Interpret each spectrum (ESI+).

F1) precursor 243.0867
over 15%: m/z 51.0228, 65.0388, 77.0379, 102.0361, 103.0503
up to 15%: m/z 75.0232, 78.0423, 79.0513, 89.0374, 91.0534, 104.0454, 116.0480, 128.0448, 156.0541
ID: Formula C12H10N4O2, ion [M+H]+. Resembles lumichrome (Cc1cc2nc3nc(O)nc(O)c3nc2cc1C) but not peak for peak; possibly an isomer. Compound class: Organoheterocyclic compounds > Pteridines and derivatives. Elutes at 1.3 min.
Peak formulas, by exact mass: m/z 51.0228 C4H3+; m/z 65.0388 C5H5+; m/z 77.0379 C6H5+; m/z 89.0374 C7H5+; m/z 91.0534 C7H7+; m/z 116.0480 C8H6N+; m/z 128.0448 C4H6N3O2+; m/z 156.0541 C9H6N3+ loss of C3H5NO2

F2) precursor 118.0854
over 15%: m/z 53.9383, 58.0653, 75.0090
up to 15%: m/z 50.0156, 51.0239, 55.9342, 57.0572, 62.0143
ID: The ion is C5H12NO2+. Elutes at 1.0 min.
Peak formulas, by exact mass: m/z 51.0239 C4H3+ loss of CH9NO2; m/z 58.0653 C3H8N+ loss of C2H4O2

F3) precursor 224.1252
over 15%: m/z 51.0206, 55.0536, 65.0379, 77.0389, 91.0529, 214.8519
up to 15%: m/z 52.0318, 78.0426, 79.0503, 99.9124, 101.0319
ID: The ion is C12H18NO3+. Elutes at 0.2 min.
Peak formulas, by exact mass: m/z 55.0536 C4H7+; m/z 65.0379 C5H5+; m/z 77.0389 C6H5+; m/z 91.0529 C7H7+

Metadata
Organism: Antarctic bacteria
Mass spectrometer: Agilent QTOF
Medium: ISP4
Data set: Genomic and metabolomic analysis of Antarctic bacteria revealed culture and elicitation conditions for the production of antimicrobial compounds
Tags: Metabolome, Antarctic, Bacteria
MassIVE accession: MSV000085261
